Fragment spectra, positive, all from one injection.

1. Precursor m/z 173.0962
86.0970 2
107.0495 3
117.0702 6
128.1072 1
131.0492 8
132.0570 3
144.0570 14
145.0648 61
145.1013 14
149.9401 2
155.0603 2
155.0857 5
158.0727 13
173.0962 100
Ion formula C12H13O+; adduct and structure open. Elutes at 1.7 min.
Fragment ions: 107.0495 C7H7O+ (C5H6 lost); 117.0702 C9H9+ (C3H4O lost); 131.0492 C9H7O+ (C3H6 lost); 144.0570 C10H8O+•; 145.0648 C10H9O+ (C2H4 lost); 145.1013 C11H13+ (CO lost); 155.0857 C12H11+ (H2O lost); 158.0727 C11H10O+•; 173.0962 precursor

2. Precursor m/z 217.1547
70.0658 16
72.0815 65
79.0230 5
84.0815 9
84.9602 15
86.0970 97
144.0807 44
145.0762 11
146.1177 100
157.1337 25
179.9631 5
Ion C10H21N2O3+, likely [M+H]+ of C10H20N2O3; structure open. Likely class: Carboxylic acids and derivatives. Elutes at 1.7 min.
Fragment ions: 70.0658 C4H8N+; 72.0815 C4H10N+; 84.0815 C5H10N+; 86.0970 C5H12N+; 146.1177 C7H16NO2+ (C3H5NO lost); 157.1337 C8H17N2O+ (C2H4O2 lost)

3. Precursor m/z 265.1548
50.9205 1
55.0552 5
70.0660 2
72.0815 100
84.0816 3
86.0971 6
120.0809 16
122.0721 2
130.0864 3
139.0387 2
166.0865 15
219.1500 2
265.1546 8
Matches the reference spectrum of Valylphenylalanine. Formula C14H20N2O3, ion [M+H]+, structure CC(C)C(N)C(=O)NC(Cc1ccccc1)C(=O)O. Elutes at 1.8 min.
Fragment ions: 55.0552 C4H7+; 72.0815 C4H10N+ valine immonium; 120.0809 C8H10N+ phenylalanine immonium; 166.0865 C9H12NO2+ from *NC(Cc1ccccc1)C(=O)O; 219.1500 C13H19N2O+ (CH2O2 lost); 265.1546 precursor

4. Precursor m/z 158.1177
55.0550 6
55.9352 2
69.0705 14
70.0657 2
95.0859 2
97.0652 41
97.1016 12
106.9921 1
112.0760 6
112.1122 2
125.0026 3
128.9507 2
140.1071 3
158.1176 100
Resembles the [M+H]+ spectrum of 1-(2-Hydroxyethyl)pyrrolidin-2-one (O=C1CCCN1CCO, m/z 130.0863); the precursor differs by +C2H4. Formula C8H15NO2, [M+H]+. Treat the relationship as a lead only. Elutes at 1.9 min.
Fragment ions: 69.0705 C5H9+ (C3H7NO2 lost); 70.0657 C4H8N+ (C4H8O2 lost); 95.0859 C7H11+ (CH5NO2 lost); 97.0652 C6H9O+ (C2H7NO lost); 97.1016 C7H13+ (CH3NO2 lost); 112.0760 C6H10NO+ (C2H6O lost); 112.1122 C7H14N+ (CH2O2 lost); 140.1071 C8H14NO+ (H2O lost); 158.1176 precursor

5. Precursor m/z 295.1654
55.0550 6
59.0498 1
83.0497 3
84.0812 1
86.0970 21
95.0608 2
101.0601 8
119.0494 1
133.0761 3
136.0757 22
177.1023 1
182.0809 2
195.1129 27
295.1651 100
Ion formula C15H23N2O4+; adduct and structure open. Elutes at 1.9 min.
Fragment ions: 55.0550 C4H7+; 83.0497 C5H7O+; 84.0812 C5H10N+; 86.0970 C5H12N+; 95.0608 C5H7N2+; 101.0601 C5H9O2+; 119.0494 C8H7O+; 133.0761 C8H9N2+; 136.0757 C8H10NO+; 177.1023 C10H13N2O+; 182.0809 C9H12NO3+; 195.1129 C10H15N2O2+; 295.1651 precursor

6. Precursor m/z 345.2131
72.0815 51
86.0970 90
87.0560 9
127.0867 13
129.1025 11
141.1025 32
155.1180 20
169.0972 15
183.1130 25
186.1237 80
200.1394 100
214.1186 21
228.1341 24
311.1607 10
Ion C15H29N4O5+, likely [M+H]+ of C15H28N4O5; structure open. Elutes at 1.9 min.
Fragment ions: 72.0815 C4H10N+; 86.0970 C5H12N+; 87.0560 C3H7N2O+; 127.0867 C6H11N2O+; 129.1025 C6H13N2O+; 141.1025 C7H13N2O+; 155.1180 C8H15N2O+; 169.0972 C8H13N2O2+; 183.1130 C9H15N2O2+; 186.1237 C8H16N3O2+; 200.1394 C9H18N3O2+; 214.1186 C9H16N3O3+; 228.1341 C10H18N3O3+

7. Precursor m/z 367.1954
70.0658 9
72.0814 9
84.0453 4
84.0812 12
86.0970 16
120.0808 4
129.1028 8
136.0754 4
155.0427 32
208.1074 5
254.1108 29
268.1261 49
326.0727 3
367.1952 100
Ion C15H28N4NaO5+, likely [M+Na]+ of C15H28N4O5; structure open. Elutes at 1.9 min.
Fragment ions: 70.0658 C4H8N+; 72.0814 C4H10N+; 84.0453 C4H6NO+; 84.0812 C5H10N+; 86.0970 C5H12N+; 120.0808 C8H10N+; 129.1028 C6H13N2O+; 136.0754 C8H10NO+; 155.0427 C4H8N2NaO3+; 254.1108 C9H17N3NaO4+; 268.1261 C10H19N3NaO4+ (C5H9NO lost); 367.1952 precursor

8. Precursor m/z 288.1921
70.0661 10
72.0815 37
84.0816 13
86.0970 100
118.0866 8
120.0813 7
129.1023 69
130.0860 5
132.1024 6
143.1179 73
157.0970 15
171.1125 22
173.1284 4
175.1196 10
Ion C13H26N3O4+, likely [M+H]+ of C13H25N3O4; structure open. Elutes at 2.0 min.
Fragment ions: 70.0661 C4H8N+; 72.0815 C4H10N+; 84.0816 C5H10N+; 86.0970 C5H12N+; 118.0866 C5H12NO2+; 120.0813 C8H10N+; 129.1023 C6H13N2O+; 130.0860 C6H12NO2+; 132.1024 C6H14NO2+; 143.1179 C7H15N2O+; 157.0970 C7H13N2O2+; 171.1125 C8H15N2O2+; 173.1284 C8H17N2O2+
Possible structures for C13H25N3O4 [M+H]+ (probability): Gly-Ile-Val, CCC(C)C(NC(=O)CN)C(=O)NC(C(=O)O)C(C)C 0.07; Gly-Val-Ile, CCC(C)C(NC(=O)C(NC(=O)CN)C(C)C)C(=O)O 0.06; not listed 0.87

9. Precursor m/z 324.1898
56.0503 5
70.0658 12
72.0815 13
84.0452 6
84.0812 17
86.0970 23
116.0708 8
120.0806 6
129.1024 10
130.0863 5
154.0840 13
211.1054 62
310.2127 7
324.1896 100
Ion C14H27N3NaO4+, likely [M+Na]+ of C14H27N3O4; structure open. Elutes at 2.0 min.
Fragment ions: 56.0503 C3H6N+; 70.0658 C4H8N+; 72.0815 C4H10N+; 84.0452 C4H6NO+; 84.0812 C5H10N+; 86.0970 C5H12N+; 116.0708 C5H10NO2+; 120.0806 C8H10N+; 129.1024 C6H13N2O+; 130.0863 C6H12NO2+; 154.0840 C6H13NNaO2+; 211.1054 C8H16N2NaO3+; 324.1896 precursor

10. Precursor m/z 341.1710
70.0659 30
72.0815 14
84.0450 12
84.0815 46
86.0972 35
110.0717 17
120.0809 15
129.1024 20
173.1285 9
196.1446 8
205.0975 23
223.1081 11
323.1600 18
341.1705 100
Ion C16H25N2O6+, likely [M+H]+ of C16H24N2O6; structure open. Elutes at 2.0 min.
Fragment ions: 70.0659 C4H8N+; 72.0815 C4H10N+; 84.0450 C4H6NO+; 84.0815 C5H10N+; 86.0972 C5H12N+; 120.0809 C8H10N+; 129.1024 C6H13N2O+; 173.1285 C8H17N2O2+; 205.0975 C11H13N2O2+; 223.1081 C11H15N2O3+; 323.1600 C16H23N2O5+ (H2O lost); 341.1705 precursor
Possible structures for C16H24N2O6 [M+H]+ (probability): Miridesap, O=C(O)C1CCCN1C(=O)CCCCC(=O)N1CCCC1C(=O)O 0.11; not listed 0.89

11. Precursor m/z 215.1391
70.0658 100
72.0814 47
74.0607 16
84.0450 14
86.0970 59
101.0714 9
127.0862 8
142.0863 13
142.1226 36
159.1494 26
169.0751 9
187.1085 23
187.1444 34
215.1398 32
Ion C10H19N2O3+, likely [M+H]+ of C10H18N2O3; structure open. Likely class: Carboxylic acids and derivatives. Elutes at 2.1 min.
Fragment ions: 70.0658 C4H8N+; 72.0814 C4H10N+; 74.0607 C3H8NO+; 84.0450 C4H6NO+; 86.0970 C5H12N+; 101.0714 C4H9N2O+; 127.0862 C6H11N2O+ (C4H8O2 lost); 142.0863 C7H12NO2+ (C3H7NO lost); 142.1226 C8H16NO+ (C2H3NO2 lost); 159.1494 C8H19N2O+ (C2O2 lost); 187.1085 C8H15N2O3+ (C2H4 lost); 187.1444 C9H19N2O2+ (CO lost); 215.1398 precursor

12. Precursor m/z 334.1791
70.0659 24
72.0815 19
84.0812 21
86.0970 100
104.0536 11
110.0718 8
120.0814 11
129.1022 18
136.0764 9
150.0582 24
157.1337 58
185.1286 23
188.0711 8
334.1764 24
Ion C14H28N3O4S+, likely [M+H]+ of C14H27N3O4S; structure open. Elutes at 2.1 min.
Fragment ions: 70.0659 C4H8N+; 72.0815 C4H10N+; 84.0812 C5H10N+; 86.0970 C5H12N+; 104.0536 C4H10NS+; 110.0718 C5H8N3+; 120.0814 C8H10N+; 129.1022 C6H13N2O+; 136.0764 C8H10NO+; 150.0582 C5H12NO2S+; 157.1337 C8H17N2O+; 185.1286 C9H17N2O2+; 334.1764 precursor
Possible structures for C14H27N3O4S [M+H]+ (probability): Ala-Ile-Met, CCC(C)C(NC(=O)C(C)N)C(=O)NC(CCSC)C(=O)O 0.30; Ala-Leu-Met, CSCCC(NC(=O)C(CC(C)C)NC(=O)C(C)N)C(=O)O 0.08; not listed 0.62

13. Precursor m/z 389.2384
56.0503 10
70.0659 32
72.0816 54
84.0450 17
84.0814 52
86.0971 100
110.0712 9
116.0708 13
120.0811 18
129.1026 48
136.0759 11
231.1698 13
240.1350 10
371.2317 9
Ion C17H33N4O6+, likely [M+H]+ of C17H32N4O6; structure open. Likely class: Polypeptides. Elutes at 2.1 min.
Fragment ions: 56.0503 C3H6N+; 70.0659 C4H8N+; 72.0816 C4H10N+; 84.0450 C4H6NO+; 84.0814 C5H10N+; 86.0971 C5H12N+; 110.0712 C5H8N3+; 116.0708 C5H10NO2+; 120.0811 C8H10N+; 129.1026 C6H13N2O+; 136.0759 C8H10NO+; 231.1698 C11H23N2O3+; 240.1350 C11H18N3O3+

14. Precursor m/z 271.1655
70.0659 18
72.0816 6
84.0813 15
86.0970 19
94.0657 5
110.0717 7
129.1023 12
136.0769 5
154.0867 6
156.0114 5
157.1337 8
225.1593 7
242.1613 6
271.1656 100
Ion formula probably C13H23N2O4+. Elutes at 2.1 min.
Fragment ions: 70.0659 C4H8N+; 72.0816 C4H10N+; 84.0813 C5H10N+; 86.0970 C5H12N+; 94.0657 C6H8N+; 129.1023 C6H13N2O+; 136.0769 C8H10NO+; 154.0867 C8H12NO2+; 157.1337 C8H17N2O+; 225.1593 C12H21N2O2+ (CH2O2 lost); 271.1656 precursor

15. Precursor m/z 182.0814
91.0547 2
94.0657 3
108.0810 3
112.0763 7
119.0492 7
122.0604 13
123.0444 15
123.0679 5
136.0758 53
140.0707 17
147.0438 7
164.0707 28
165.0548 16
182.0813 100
Ion C9H12NO3+, likely [M+H]+ of C9H11NO3; structure open. Elutes at 2.1 min.
Fragment ions: 91.0547 C7H7+ (C2H5NO3 lost); 94.0657 C6H8N+ (C3H4O3 lost); 108.0810 C7H10N+ (C2H2O3 lost); 112.0763 C6H10NO+ (C3H2O2 lost); 119.0492 C8H7O+ (CH5NO2 lost); 122.0604 C7H8NO+ (C2H4O2 lost); 123.0444 C7H7O2+ (C2H5NO lost); 123.0679 C7H9NO+•; 136.0758 C8H10NO+ (CH2O2 lost); 140.0707 C7H10NO2+ (C2H2O lost); 147.0438 C9H7O2+ (H2O + NH3 lost); 164.0707 C9H10NO2+ (H2O lost); 165.0548 C9H9O3+ (NH3 lost); 182.0813 precursor

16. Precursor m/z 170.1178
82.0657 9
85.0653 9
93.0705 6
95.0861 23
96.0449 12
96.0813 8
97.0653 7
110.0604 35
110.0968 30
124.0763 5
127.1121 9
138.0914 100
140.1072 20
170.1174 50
Ion formula C9H16NO2+; adduct and structure open. Elutes at 2.1 min.
Fragment ions: 82.0657 C5H8N+ (C4H8O2 lost); 85.0653 C5H9O+ (C4H7NO lost); 93.0705 C7H9+ (C2H7NO2 lost); 95.0861 C7H11+ (C2H5NO2 lost); 96.0449 C5H6NO+ (C4H10O lost); 96.0813 C6H10N+ (C3H6O2 lost); 97.0653 C6H9O+ (C3H7NO lost); 110.0604 C6H8NO+ (C3H8O lost); 110.0968 C7H12N+ (C2H4O2 lost); 124.0763 C7H10NO+ (C2H6O lost); 127.1121 C8H15O+ (HNCO lost); 138.0914 C8H12NO+ (CH4O lost); 140.1072 C8H14NO+ (CH2O lost); 170.1174 precursor

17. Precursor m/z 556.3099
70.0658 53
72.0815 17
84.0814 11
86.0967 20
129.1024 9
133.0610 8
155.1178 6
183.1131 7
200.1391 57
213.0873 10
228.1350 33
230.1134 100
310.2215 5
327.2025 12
Ion C24H42N7O8+, likely [M+H]+ of C24H41N7O8; structure open. Elutes at 2.1 min.
Fragment ions: 70.0658 C4H8N+; 72.0815 C4H10N+; 84.0814 C5H10N+; 86.0967 C5H12N+; 129.1024 C6H13N2O+; 133.0610 C4H9N2O3+; 155.1178 C8H15N2O+; 183.1131 C9H15N2O2+; 200.1391 C9H18N3O2+; 213.0873 C9H13N2O4+; 228.1350 C10H18N3O3+; 230.1134 C9H16N3O4+
Possible structures for C24H41N7O8 [M+H]+ (probability): CCC(C)C(NC(=O)C(N)CC(N)=O)C(=O)NC(C(=O)N1CCCC1C(=O)NC(CC(N)=O)C(=O)O)C(C)C (in silico) 0.12; CC(C)CC(NC(=O)C(N)CC(N)=O)C(=O)NC(C(=O)N1CCCC1C(=O)NC(CC(N)=O)C(=O)O)C(C)C (in silico) 0.03; not listed 0.85

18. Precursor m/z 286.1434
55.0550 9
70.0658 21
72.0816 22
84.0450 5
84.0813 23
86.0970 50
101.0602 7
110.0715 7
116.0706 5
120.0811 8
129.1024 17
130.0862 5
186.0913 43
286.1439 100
Ion formula probably C17H20NO3+. Elutes at 2.1 min.
Fragment ions: 55.0550 C4H7+; 70.0658 C4H8N+; 72.0816 C4H10N+; 84.0450 C4H6NO+; 84.0813 C5H10N+; 86.0970 C5H12N+; 101.0602 C5H9O2+; 116.0706 C5H10NO2+; 120.0811 C8H10N+; 130.0862 C6H12NO2+; 186.0913 C12H12NO+; 286.1439 precursor

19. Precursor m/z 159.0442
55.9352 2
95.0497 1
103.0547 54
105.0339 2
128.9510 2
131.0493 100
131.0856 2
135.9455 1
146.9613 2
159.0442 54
Ion formula C10H7O2+; adduct and structure open. Elutes at 2.2 min.
Fragment ions: 103.0547 C8H7+ (C2O2 lost); 131.0493 C9H7O+ (CO lost); 159.0442 precursor

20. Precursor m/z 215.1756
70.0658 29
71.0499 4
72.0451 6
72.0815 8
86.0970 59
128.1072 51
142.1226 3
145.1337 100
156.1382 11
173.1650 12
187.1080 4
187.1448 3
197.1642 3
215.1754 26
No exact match. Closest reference: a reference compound, CCC(=O)NCCCCCNC(C)=O ([M+H]+ 201.1598), shifted by +14.0157 (+CH2). Formula C11H22N2O2, [M+H]+. Probably one more CH2 (methylated form or homolog); the site is not known. Elutes at 2.2 min.
Fragment ions: 70.0658 C4H8N+; 71.0499 C4H7O+; 72.0451 C3H6NO+; 72.0815 C4H10N+; 86.0970 C5H12N+; 128.1072 C7H14NO+ (C4H9NO lost); 142.1226 C8H16NO+ (C3H7NO lost); 145.1337 C7H17N2O+ (C4H6O lost); 156.1382 C9H18NO+ (C2H5NO lost); 173.1650 C9H21N2O+ (C2H2O lost); 197.1642 C11H21N2O+ (H2O lost); 215.1754 precursor

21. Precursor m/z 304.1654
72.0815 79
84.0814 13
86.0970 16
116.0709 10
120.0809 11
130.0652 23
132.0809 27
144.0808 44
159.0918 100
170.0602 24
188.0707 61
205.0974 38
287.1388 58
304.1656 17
Formula C16H21N3O3, ion [M+H]+. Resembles Val-trp (O=C(O)C(Cc1c[nH]c2ccccc12)NC(=O)C(N)C(C)C) but not peak for peak; possibly an isomer. Elutes at 2.2 min.
Fragment ions: 72.0815 C4H10N+; 84.0814 C5H10N+; 86.0970 C5H12N+; 116.0709 C5H10NO2+; 120.0809 C8H10N+; 130.0652 C9H8N+; 132.0809 C9H10N+; 144.0808 C10H10N+; 159.0918 C10H11N2+; 170.0602 C11H8NO+; 188.0707 C11H10NO2+; 205.0974 C11H13N2O2+ (C5H9NO lost); 287.1388 C16H19N2O3+ (NH3 lost); 304.1656 precursor

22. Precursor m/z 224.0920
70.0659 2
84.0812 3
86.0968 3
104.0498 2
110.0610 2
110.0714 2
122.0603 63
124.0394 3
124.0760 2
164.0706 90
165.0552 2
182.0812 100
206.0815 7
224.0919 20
Ion C11H14NO4+, likely [M+H]+ of C11H13NO4; structure open. Likely class: Phenylpropanoic acids. Elutes at 2.2 min.
Fragment ions: 122.0603 C7H8NO+; 164.0706 C9H10NO2+ (C2H4O2 lost); 182.0812 C9H12NO3+ (C2H2O lost); 206.0815 C11H12NO3+ (H2O lost); 224.0919 precursor
Possible structures for C11H13NO4 [M+H]+ (probability): 3-(3-acetamido-4-hydroxyphenyl)propanoic acid, CC(=O)Nc1cc(CCC(=O)O)ccc1O 0.26; not listed 0.74

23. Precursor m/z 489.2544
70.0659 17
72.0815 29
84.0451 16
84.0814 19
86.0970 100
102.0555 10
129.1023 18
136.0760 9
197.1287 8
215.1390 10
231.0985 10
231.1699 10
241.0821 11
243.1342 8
Ion C21H37N4O9+, likely [M+H]+ of C21H36N4O9; structure open. Likely class: Polypeptides. Elutes at 2.3 min.
Fragment ions: 70.0659 C4H8N+; 72.0815 C4H10N+; 84.0451 C4H6NO+; 84.0814 C5H10N+; 86.0970 C5H12N+; 102.0555 C4H8NO2+; 129.1023 C6H13N2O+; 136.0760 C8H10NO+; 197.1287 C10H17N2O2+; 215.1390 C10H19N2O3+; 231.0985 C9H15N2O5+; 231.1699 C11H23N2O3+; 241.0821 C10H13N2O5+; 243.1342 C11H19N2O4+

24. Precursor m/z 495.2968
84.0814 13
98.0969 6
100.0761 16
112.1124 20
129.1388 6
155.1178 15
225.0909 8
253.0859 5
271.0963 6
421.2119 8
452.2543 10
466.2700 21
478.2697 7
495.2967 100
Ion C28H39N4O4+, likely [M+H]+ of C28H38N4O4; structure open. Likely class: Macrolactams. Elutes at 2.3 min.
Fragment ions: 84.0814 C5H10N+; 98.0969 C6H12N+; 100.0761 C5H10NO+; 112.1124 C7H14N+; 129.1388 C7H17N2+; 155.1178 C8H15N2O+; 225.0909 C15H13O2+; 253.0859 C16H13O3+; 271.0963 C16H15O4+; 421.2119 C25H29N2O4+ (C3H10N2 lost); 452.2543 C26H34N3O4+ (C2H5N lost); 466.2700 C27H36N3O4+ (CH3N lost); 478.2697 C28H36N3O4+ (NH3 lost); 495.2967 precursor
Possible structures for C28H38N4O4 [M+H]+ (probability): O=C1CC2NCCCNCCCCN(CCCN1)C(=O)CCc1ccc(O)c(c1)Oc1ccc2cc1 (in silico) 0.18; not listed 0.82

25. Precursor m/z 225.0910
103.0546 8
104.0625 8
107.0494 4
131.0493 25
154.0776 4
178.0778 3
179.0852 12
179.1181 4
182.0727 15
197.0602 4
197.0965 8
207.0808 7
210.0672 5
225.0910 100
Level 4: C15H13O2+. Elutes at 2.4 min.
Fragment ions: 103.0546 C8H7+; 104.0625 C8H8+•; 107.0494 C7H7O+; 131.0493 C9H7O+ (C6H6O lost); 154.0776 C12H10+•; 178.0778 C14H10+•; 179.0852 C14H11+ (CH2O2 lost); 182.0727 C13H10O+•; 197.0602 C13H9O2+ (C2H4 lost); 197.0965 C14H13O+ (CO lost); 207.0808 C15H11O+ (H2O lost); 210.0672 C14H10O2+•; 225.0910 precursor

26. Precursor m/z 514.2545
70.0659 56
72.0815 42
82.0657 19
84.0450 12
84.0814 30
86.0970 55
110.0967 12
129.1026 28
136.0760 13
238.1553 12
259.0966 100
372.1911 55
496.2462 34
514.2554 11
Ion formula C27H36N3O7+; adduct and structure open. This ion alone may not settle the call. Elutes at 2.4 min.
Fragment ions: 70.0659 C4H8N+; 72.0815 C4H10N+; 82.0657 C5H8N+; 84.0450 C4H6NO+; 84.0814 C5H10N+; 86.0970 C5H12N+; 110.0967 C7H12N+; 129.1026 C6H13N2O+; 136.0760 C8H10NO+; 238.1553 C12H20N3O2+; 259.0966 C15H15O4+; 372.1911 C20H26N3O4+; 496.2462 C27H34N3O6+ (H2O lost); 514.2554 precursor

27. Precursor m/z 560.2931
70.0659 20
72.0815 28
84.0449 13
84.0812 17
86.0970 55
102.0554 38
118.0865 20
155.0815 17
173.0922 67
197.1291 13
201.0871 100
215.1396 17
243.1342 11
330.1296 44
Ion C24H42N5O10+, likely [M+H]+ of C24H41N5O10; structure open. Elutes at 2.4 min.
Fragment ions: 70.0659 C4H8N+; 72.0815 C4H10N+; 84.0449 C4H6NO+; 84.0812 C5H10N+; 86.0970 C5H12N+; 102.0554 C4H8NO2+; 118.0865 C5H12NO2+; 155.0815 C7H11N2O2+; 173.0922 C7H13N2O3+; 197.1291 C10H17N2O2+; 201.0871 C8H13N2O4+; 215.1396 C10H19N2O3+; 243.1342 C11H19N2O4+; 330.1296 C13H20N3O7+

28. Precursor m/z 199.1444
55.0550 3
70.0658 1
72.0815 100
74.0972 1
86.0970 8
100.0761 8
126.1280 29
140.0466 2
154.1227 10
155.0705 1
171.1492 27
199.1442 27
Ion formula C10H19N2O2+; adduct and structure open. Likely class: Carboxylic acids and derivatives. Elutes at 2.4 min.
Fragment ions: 72.0815 C4H10N+; 86.0970 C5H12N+; 100.0761 C5H10NO+ (C5H9NO lost); 126.1280 C8H16N+ (C2H3NO2 lost); 154.1227 C9H16NO+ (CH3NO lost); 171.1492 C9H19N2O+ (CO lost); 199.1442 precursor

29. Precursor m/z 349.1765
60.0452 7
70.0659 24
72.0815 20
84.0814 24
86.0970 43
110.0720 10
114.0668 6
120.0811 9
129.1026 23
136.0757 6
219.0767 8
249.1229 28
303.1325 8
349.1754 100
Ion formula C18H25N2O5+; adduct and structure open. Likely class: Carboxylic acids and derivatives. Elutes at 2.4 min.
Fragment ions: 60.0452 C2H6NO+; 70.0659 C4H8N+; 72.0815 C4H10N+; 84.0814 C5H10N+; 86.0970 C5H12N+; 120.0811 C8H10N+; 129.1026 C6H13N2O+; 136.0757 C8H10NO+; 219.0767 C11H11N2O3+; 249.1229 C13H17N2O3+; 349.1754 precursor

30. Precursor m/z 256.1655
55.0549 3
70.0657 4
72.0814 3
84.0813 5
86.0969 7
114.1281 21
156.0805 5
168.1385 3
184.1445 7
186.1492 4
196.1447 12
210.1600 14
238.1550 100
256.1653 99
Ion C12H22N3O3+, likely [M+H]+ of C12H21N3O3; structure open. Likely class: Carboxylic acids and derivatives. Elutes at 2.4 min.
Fragment ions: 84.0813 C5H10N+; 86.0969 C5H12N+; 114.1281 C7H16N+; 156.0805 C11H10N+; 184.1445 C9H18N3O+ (C3H4O2 lost); 196.1447 C10H18N3O+ (C2H4O2 lost); 210.1600 C11H20N3O+ (CH2O2 lost); 238.1550 C12H20N3O2+ (H2O lost); 256.1653 precursor

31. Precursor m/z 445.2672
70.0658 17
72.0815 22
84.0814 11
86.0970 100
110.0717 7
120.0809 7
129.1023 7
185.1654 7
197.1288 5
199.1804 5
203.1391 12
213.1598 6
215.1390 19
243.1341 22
Ion C20H37N4O7+, likely [M+H]+ of C20H36N4O7; structure open. Elutes at 2.4 min.
Fragment ions: 70.0658 C4H8N+; 72.0815 C4H10N+; 84.0814 C5H10N+; 86.0970 C5H12N+; 110.0717 C5H8N3+; 120.0809 C8H10N+; 129.1023 C6H13N2O+; 185.1654 C10H21N2O+; 197.1288 C10H17N2O2+; 199.1804 C11H23N2O+; 203.1391 C9H19N2O3+; 213.1598 C11H21N2O2+; 215.1390 C10H19N2O3+; 243.1341 C11H19N2O4+
Possible structures for C20H36N4O7 [M+H]+ (probability): CCC(C)C(NC(=O)C(C)NC(=O)C(CCC(=O)O)NC(=O)C(N)CC(C)C)C(=O)O (in silico) 0.10; not listed 0.90

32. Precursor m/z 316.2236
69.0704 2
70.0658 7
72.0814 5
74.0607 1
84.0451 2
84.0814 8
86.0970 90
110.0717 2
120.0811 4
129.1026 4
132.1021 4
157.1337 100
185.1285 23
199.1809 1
Ion C15H30N3O4+, likely [M+H]+ of C15H29N3O4; structure open. Elutes at 2.4 min.
Fragment ions: 70.0658 C4H8N+; 72.0814 C4H10N+; 84.0814 C5H10N+; 86.0970 C5H12N+; 120.0811 C8H10N+; 157.1337 C8H17N2O+; 185.1285 C9H17N2O2+
Possible structures for C15H29N3O4 [M+H]+ (probability): Ala-Ile-Ile, CCC(C)C(NC(=O)C(NC(=O)C(C)N)C(C)CC)C(=O)O 0.08; Ala-Ile-Leu, CCC(C)C(NC(=O)C(C)N)C(=O)NC(CC(C)C)C(=O)O 0.06; Ala-Leu-Ile, CCC(C)C(NC(=O)C(CC(C)C)NC(=O)C(C)N)C(=O)O 0.05; Ala-Leu-Leu, CC(C)CC(NC(=O)C(CC(C)C)NC(=O)C(C)N)C(=O)O 0.03; not listed 0.78

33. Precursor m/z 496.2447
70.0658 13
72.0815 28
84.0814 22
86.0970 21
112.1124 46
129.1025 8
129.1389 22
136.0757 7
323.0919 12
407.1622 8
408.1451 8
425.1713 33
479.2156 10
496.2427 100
Ion C27H34N3O6+, likely [M+H]+ of C27H33N3O6; structure open. Elutes at 2.4 min.
Fragment ions: 70.0658 C4H8N+; 72.0815 C4H10N+; 84.0814 C5H10N+; 86.0970 C5H12N+; 112.1124 C7H14N+; 129.1025 C6H13N2O+; 129.1389 C7H17N2+; 136.0757 C8H10NO+; 323.0919 C19H15O5+; 407.1622 C23H23N2O5+ (C4H11NO lost); 408.1451 C23H22NO6+ (C4H12N2 lost); 425.1713 C23H25N2O6+ (C4H9N lost); 496.2427 precursor

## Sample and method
Source: Homo sapiens
MS platform: Q Exactive
Run details: treatment: anti-inflammatory diet; method: C18 reverse phase, ESI positive, Q Exactive; extract: methanol-water (1:1); time: visit T3; clinical group: rheumatoid arthritis; material: feces
Dataset: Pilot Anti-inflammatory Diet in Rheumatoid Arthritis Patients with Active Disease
